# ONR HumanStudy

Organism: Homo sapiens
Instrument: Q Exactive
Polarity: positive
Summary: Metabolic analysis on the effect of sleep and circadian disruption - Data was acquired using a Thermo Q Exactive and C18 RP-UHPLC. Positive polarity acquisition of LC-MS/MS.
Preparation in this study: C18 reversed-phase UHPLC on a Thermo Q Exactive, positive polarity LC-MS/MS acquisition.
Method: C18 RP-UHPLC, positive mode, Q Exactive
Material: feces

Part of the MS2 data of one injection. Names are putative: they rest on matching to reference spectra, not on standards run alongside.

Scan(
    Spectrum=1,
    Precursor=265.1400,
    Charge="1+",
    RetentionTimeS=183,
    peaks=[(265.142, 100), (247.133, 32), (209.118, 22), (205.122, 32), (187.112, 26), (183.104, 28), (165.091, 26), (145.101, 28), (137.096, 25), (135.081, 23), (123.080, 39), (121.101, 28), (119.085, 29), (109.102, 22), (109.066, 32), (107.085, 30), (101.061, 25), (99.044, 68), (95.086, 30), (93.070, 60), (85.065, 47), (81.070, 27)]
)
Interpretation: Ion formula C15H21O4+; adduct and structure open.
Peaks: 265.142 C15H21O4+ (precursor); 247.133 C15H19O3+; 209.118 C12H17O3+; 205.122 C13H17O2+; 187.112 C13H15O+; 165.091 C10H13O2+; 145.101 C11H13+; 137.096 C9H13O+; 135.081 C9H11O+; 123.080 C8H11O+; 121.101 C9H13+; 119.085 C9H11+; 109.102 C8H13+; 109.066 C7H9O+; 107.085 C8H11+; 101.061 C5H9O2+; 99.044 C5H7O2+; 95.086 C7H11+; 93.070 C7H9+; 85.065 C5H9O+; 81.070 C6H9+

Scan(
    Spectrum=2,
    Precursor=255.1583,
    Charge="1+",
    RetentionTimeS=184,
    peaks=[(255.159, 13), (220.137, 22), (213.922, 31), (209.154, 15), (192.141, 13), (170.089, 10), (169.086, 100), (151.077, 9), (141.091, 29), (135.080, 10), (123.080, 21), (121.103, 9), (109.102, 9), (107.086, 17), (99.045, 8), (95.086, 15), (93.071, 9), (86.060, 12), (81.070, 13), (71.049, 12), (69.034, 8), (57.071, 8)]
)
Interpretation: Ion formula C14H23O4+; adduct and structure open.
Peaks: 255.159 C14H23O4+ (precursor); 209.154 C13H21O2+; 169.086 C9H13O3+; 141.091 C8H13O2+; 135.080 C9H11O+; 123.080 C8H11O+; 121.103 C9H13+; 109.102 C8H13+; 107.086 C8H11+; 99.045 C5H7O2+; 95.086 C7H11+; 93.071 C7H9+; 81.070 C6H9+; 71.049 C4H7O+; 69.034 C4H5O+; 57.071 C4H9+

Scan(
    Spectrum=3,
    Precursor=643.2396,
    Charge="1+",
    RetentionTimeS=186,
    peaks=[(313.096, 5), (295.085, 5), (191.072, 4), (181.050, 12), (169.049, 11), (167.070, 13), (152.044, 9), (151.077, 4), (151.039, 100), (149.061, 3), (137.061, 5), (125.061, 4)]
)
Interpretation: Ion formula C33H39O13+; adduct and structure open.
Peaks: 181.050 C9H9O4+; 169.049 C8H9O4+; 167.070 C9H11O3+; 151.039 C8H7O3+; 125.061 C7H9O2+

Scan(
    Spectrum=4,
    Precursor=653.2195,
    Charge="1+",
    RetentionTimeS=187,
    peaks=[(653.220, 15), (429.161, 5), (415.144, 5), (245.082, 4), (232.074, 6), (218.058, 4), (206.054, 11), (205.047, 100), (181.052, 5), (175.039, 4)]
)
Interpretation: Ion C32H38NaO13+, likely [M+Na]+ of C32H38O13; structure open. Class: Furanoid lignans.
Peaks: 653.220 C32H38NaO13+ (precursor); 245.082 C14H13O4+; 205.047 C9H10NaO4+; 175.039 C10H7O3+

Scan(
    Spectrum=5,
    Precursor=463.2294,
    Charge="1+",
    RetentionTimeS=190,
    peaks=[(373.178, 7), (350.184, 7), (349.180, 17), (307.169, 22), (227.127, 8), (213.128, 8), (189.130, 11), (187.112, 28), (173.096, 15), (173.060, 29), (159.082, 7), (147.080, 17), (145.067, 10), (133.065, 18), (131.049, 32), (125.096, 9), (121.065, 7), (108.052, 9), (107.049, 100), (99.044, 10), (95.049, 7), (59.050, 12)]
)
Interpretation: [M+H]+ of C25H34O8. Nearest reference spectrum 2-[1,7-bis(4-hydroxyphenyl)heptan-3-yloxy]-6-(hydroxymethyl)oxane-3,4,5-triol, OCC1OC(OC(CCCCc2ccc(O)cc2)CCc2ccc(O)cc2)C(O)C(O)C1O; the fit is partial, so an isomer is as likely. (Diarylheptanoids).
Peaks: 373.178 C25H25O3+; 349.180 C23H25O3+; 213.128 C15H17O+; 187.112 C13H15O+; 173.096 C12H13O+; 173.060 C11H9O2+; 147.080 C10H11O+; 133.065 C9H9O+; 131.049 C9H7O+; 121.065 C8H9O+; 107.049 C7H7O+

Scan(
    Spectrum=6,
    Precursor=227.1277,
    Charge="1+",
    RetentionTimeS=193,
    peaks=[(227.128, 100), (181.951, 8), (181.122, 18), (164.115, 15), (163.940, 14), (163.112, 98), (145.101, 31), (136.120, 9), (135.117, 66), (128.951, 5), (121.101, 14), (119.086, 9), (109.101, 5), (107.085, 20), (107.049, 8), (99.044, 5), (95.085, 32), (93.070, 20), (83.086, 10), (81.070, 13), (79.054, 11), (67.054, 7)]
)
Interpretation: Ion C12H19O4+, likely [M+H]+ of C12H18O4; structure open.
Peaks: 227.128 C12H19O4+ (precursor); 181.122 C11H17O2+; 163.112 C11H15O+; 145.101 C11H13+; 135.117 C10H15+; 121.101 C9H13+; 119.086 C9H11+; 109.101 C8H13+; 107.085 C8H11+; 107.049 C7H7O+; 99.044 C5H7O2+; 95.085 C7H11+; 93.070 C7H9+; 83.086 C6H11+; 81.070 C6H9+; 79.054 C6H7+; 67.054 C5H7+

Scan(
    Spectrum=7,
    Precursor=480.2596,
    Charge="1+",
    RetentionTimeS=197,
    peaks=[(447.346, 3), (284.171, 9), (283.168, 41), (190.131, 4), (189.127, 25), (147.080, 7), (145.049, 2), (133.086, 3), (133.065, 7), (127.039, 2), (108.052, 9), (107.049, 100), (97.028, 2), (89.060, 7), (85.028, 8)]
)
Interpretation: [M+NH4]+ of 2-[1,7-bis(4-hydroxyphenyl)heptan-3-yloxy]-6-(hydroxymethyl)oxane-3,4,5-triol (C25H34O8); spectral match. OCC1OC(OC(CCCCc2ccc(O)cc2)CCc2ccc(O)cc2)C(O)C(O)C1O No standard was run, so an isomer is possible. Class: Phenylpropanoids and polyketides / Diarylheptanoids.
Peaks: 283.168 C19H23O2+; 189.127 C13H17O+; 147.080 C10H11O+; 145.049 C6H9O4+; 133.065 C9H9O+; 127.039 C6H7O3+; 107.049 C7H7O+; 97.028 C5H5O2+; 85.028 C4H5O2+

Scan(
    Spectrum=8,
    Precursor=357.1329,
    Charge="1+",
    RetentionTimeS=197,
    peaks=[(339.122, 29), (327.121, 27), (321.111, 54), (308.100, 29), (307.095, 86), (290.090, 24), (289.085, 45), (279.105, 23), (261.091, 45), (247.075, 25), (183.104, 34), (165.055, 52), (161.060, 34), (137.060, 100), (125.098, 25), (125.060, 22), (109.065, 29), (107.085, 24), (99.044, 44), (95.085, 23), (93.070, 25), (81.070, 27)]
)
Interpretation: Ion formula C20H21O6+; adduct and structure open.
Peaks: 339.122 C20H19O5+; 327.121 C19H19O5+; 321.111 C20H17O4+; 307.095 C19H15O4+; 289.085 C19H13O3+; 261.091 C18H13O2+; 247.075 C17H11O2+; 165.055 C9H9O3+; 161.060 C10H9O2+; 137.060 C8H9O2+; 125.060 C7H9O2+; 109.065 C7H9O+; 107.085 C8H11+; 99.044 C5H7O2+; 95.085 C7H11+; 93.070 C7H9+; 81.070 C6H9+

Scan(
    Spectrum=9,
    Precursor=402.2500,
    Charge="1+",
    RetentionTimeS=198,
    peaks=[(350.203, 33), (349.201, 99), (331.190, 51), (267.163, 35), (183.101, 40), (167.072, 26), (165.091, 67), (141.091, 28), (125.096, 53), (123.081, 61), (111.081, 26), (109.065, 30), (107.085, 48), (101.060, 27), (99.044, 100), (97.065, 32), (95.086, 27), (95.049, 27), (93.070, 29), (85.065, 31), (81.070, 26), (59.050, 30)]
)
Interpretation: Ion formula C20H36NO7+; adduct and structure open.
Peaks: 349.201 C20H29O5+; 331.190 C20H27O4+; 183.101 C10H15O3+; 165.091 C10H13O2+; 141.091 C8H13O2+; 123.081 C8H11O+; 111.081 C7H11O+; 109.065 C7H9O+; 107.085 C8H11+; 101.060 C5H9O2+; 99.044 C5H7O2+; 97.065 C6H9O+; 95.086 C7H11+; 95.049 C6H7O+; 93.070 C7H9+; 85.065 C5H9O+; 81.070 C6H9+; 59.050 C3H7O+

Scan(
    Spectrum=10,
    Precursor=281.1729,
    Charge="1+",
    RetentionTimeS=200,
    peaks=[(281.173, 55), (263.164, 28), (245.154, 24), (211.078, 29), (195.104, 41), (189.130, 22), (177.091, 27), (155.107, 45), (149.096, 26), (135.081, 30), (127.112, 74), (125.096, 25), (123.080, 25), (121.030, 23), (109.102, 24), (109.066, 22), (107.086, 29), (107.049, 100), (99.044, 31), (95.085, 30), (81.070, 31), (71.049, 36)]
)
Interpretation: Ion C16H25O4+, likely [M+H]+ of C16H24O4; structure open.
Peaks: 281.173 C16H25O4+ (precursor); 263.164 C16H23O3+; 245.154 C16H21O2+; 177.091 C11H13O2+; 155.107 C9H15O2+; 149.096 C10H13O+; 135.081 C9H11O+; 127.112 C8H15O+; 123.080 C8H11O+; 121.030 C7H5O2+; 109.102 C8H13+; 109.066 C7H9O+; 107.086 C8H11+; 107.049 C7H7O+; 99.044 C5H7O2+; 95.085 C7H11+; 81.070 C6H9+; 71.049 C4H7O+

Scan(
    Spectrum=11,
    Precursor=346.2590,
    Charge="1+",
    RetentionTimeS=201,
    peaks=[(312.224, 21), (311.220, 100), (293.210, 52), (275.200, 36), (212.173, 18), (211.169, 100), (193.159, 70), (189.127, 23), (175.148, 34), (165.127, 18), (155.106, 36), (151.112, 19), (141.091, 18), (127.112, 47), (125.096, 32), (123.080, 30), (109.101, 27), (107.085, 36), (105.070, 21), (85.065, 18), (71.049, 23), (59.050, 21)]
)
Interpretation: Ion C18H36NO5+, likely [M+NH4]+ of C18H32O5; structure open.
Peaks: 311.220 C18H31O4+; 293.210 C18H29O3+; 275.200 C18H27O2+; 211.169 C13H23O2+; 189.127 C13H17O+; 175.148 C13H19+; 165.127 C11H17O+; 155.106 C9H15O2+; 151.112 C10H15O+; 141.091 C8H13O2+; 127.112 C8H15O+; 123.080 C8H11O+; 109.101 C8H13+; 107.085 C8H11+; 105.070 C8H9+; 85.065 C5H9O+; 71.049 C4H7O+; 59.050 C3H7O+

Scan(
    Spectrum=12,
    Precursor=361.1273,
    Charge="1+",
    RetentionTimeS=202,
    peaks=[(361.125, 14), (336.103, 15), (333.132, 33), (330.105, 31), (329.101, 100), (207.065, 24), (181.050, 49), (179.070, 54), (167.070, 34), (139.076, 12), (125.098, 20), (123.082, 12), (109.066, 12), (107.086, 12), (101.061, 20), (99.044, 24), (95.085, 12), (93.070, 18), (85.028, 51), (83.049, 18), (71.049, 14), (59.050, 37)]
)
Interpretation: Ion C19H21O7+, likely [M+H]+ of C19H20O7; structure open.
Peaks: 361.125 C19H21O7+ (precursor); 333.132 C18H21O6+; 329.101 C18H17O6+; 207.065 C11H11O4+; 181.050 C9H9O4+; 179.070 C10H11O3+; 167.070 C9H11O3+; 139.076 C8H11O2+; 123.082 C8H11O+; 109.066 C7H9O+; 107.086 C8H11+; 101.061 C5H9O2+; 99.044 C5H7O2+; 95.085 C7H11+; 93.070 C7H9+; 85.028 C4H5O2+; 83.049 C5H7O+; 71.049 C4H7O+; 59.050 C3H7O+
